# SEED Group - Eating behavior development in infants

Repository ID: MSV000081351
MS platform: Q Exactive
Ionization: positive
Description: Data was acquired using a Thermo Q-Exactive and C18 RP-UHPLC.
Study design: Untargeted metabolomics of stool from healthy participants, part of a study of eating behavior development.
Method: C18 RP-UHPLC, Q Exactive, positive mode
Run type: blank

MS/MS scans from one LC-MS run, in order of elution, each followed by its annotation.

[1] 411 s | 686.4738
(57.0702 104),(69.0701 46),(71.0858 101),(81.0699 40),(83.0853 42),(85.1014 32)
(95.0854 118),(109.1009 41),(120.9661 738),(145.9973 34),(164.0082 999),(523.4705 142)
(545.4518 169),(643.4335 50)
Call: Likely formula C35H70NO8P ([M+Na]+, ion C35H70NNaO8P+). Likely class: Glycerophospholipids.
Peak assignments: 57.0702 = C4H9+ | 69.0701 = C5H9+ | 71.0858 = C5H11+ | 81.0699 = C6H9+ | 83.0853 = C6H11+ | 95.0854 = C7H11+ | 109.1009 = C8H13+ | 164.0082 = C2H8NNaO4P+ | 545.4518 = C33H62NaO4+ (loss of C2H8NO4P) | 643.4335 = C33H65NaO8P+ (loss of C2H5N)

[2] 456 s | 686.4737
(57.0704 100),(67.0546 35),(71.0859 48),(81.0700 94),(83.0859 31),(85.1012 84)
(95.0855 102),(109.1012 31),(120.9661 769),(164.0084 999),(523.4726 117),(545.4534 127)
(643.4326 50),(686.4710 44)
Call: Likely formula C35H70NO8P ([M+Na]+, ion C35H70NNaO8P+). Likely class: Glycerophospholipids.
Peak assignments: 57.0704 = C4H9+ | 71.0859 = C5H11+ | 81.0700 = C6H9+ | 85.1012 = C6H13+ | 95.0855 = C7H11+ | 164.0084 = C2H8NNaO4P+ | 523.4726 = C33H63O4+ (loss of C2H7NNaO4P) | 545.4534 = C33H62NaO4+ (loss of C2H8NO4P) | 643.4326 = C33H65NaO8P+ (loss of C2H5N) | 686.4710 = C35H70NNaO8P+ (precursor)

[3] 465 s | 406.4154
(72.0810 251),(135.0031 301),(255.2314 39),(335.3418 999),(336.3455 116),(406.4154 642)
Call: Composition C26H52N3+; not identified further.
Peak assignments: 72.0810 = C4H10N+ | 335.3418 = C22H43N2+ (loss of C4H9N) | 406.4154 = C26H52N3+ (precursor)

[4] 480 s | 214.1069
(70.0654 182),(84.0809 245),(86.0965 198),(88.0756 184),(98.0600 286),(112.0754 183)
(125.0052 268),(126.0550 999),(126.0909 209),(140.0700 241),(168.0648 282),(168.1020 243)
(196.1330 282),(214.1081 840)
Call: Likely formula C10H15NO4 ([M+H]+, ion C10H16NO4+).
Peak assignments: 70.0654 = C4H8N+ (loss of C6H8O4) | 84.0809 = C5H10N+ (loss of C5H6O4) | 86.0965 = C5H12N+ (loss of C5H4O4) | 88.0756 = C4H10NO+ (loss of C6H6O3) | 98.0600 = C5H8NO+ (loss of C5H8O3) | 112.0754 = C6H10NO+ (loss of C4H6O3) | 126.0550 = C6H8NO2+ (loss of C4H8O2) | 126.0909 = C7H12NO+ (loss of C3H4O3) | 140.0700 = C7H10NO2+ (loss of C3H6O2) | 168.0648 = C8H10NO3+ (loss of C2H6O) | 168.1020 = C9H14NO2+ (loss of CH2O2) | 214.1081 = C10H16NO4+ (precursor)

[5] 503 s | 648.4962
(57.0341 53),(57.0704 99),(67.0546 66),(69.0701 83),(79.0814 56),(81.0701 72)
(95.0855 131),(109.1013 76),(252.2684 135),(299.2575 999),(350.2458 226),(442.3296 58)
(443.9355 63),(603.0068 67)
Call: Likely formula C35H70NO7P ([M+H]+, ion C35H71NO7P+).
Peak assignments: 57.0341 = C3H5O+ | 57.0704 = C4H9+ | 67.0546 = C5H7+ | 69.0701 = C5H9+ | 81.0701 = C6H9+ | 95.0855 = C7H11+ | 109.1013 = C8H13+ | 252.2684 = C17H34N+ | 299.2575 = C18H35O3+ | 350.2458 = C17H37NO4P+ | 442.3296 = C21H49NO6P+

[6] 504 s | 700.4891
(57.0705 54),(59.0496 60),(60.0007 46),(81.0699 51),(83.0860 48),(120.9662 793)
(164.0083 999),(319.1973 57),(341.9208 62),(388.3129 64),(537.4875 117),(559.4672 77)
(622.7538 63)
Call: Likely formula C36H72NO8P ([M+Na]+, ion C36H72NNaO8P+).
Peak assignments: 57.0705 = C4H9+ | 59.0496 = C3H7O+ | 81.0699 = C6H9+ | 83.0860 = C6H11+ | 164.0083 = C2H8NNaO4P+ | 559.4672 = C34H64NaO4+ (loss of C2H8NO4P)

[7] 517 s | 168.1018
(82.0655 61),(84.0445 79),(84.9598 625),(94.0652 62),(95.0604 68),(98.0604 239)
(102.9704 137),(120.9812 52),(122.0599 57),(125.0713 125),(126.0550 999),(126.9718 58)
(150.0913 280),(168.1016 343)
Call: Composition C9H14NO2+; not identified further.
Peak assignments: 82.0655 = C5H8N+ (loss of C4H6O2) | 84.0445 = C4H6NO+ (loss of C5H8O) | 94.0652 = C6H8N+ (loss of C3H6O2) | 98.0604 = C5H8NO+ (loss of C4H6O) | 122.0599 = C7H8NO+ (loss of C2H6O) | 126.0550 = C6H8NO2+ (loss of C3H6) | 150.0913 = C9H12NO+ (loss of H2O) | 168.1016 = C9H14NO2+ (precursor)

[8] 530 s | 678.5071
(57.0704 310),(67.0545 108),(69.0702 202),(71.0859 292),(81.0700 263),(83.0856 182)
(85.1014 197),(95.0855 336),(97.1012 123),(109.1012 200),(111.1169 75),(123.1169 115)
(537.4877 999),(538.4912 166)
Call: Level 3: PE 31:0 | C36H72NO8P | [M+H]+.
Peak assignments: 57.0704 = C4H9+ | 67.0545 = C5H7+ | 69.0702 = C5H9+ | 71.0859 = C5H11+ | 81.0700 = C6H9+ | 83.0856 = C6H11+ | 85.1014 = C6H13+ | 95.0855 = C7H11+ | 97.1012 = C7H13+ | 109.1012 = C8H13+ | 111.1169 = C8H15+ | 123.1169 = C9H15+ | 537.4877 = C34H65O4+ (loss of C2H8NO4P)

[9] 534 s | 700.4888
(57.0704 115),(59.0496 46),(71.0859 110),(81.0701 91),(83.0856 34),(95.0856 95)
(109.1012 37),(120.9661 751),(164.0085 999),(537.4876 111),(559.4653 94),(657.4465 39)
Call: Likely formula C36H72NO8P ([M+Na]+, ion C36H72NNaO8P+).
Peak assignments: 57.0704 = C4H9+ | 59.0496 = C3H7O+ | 71.0859 = C5H11+ | 81.0701 = C6H9+ | 95.0856 = C7H11+ | 164.0085 = C2H8NNaO4P+
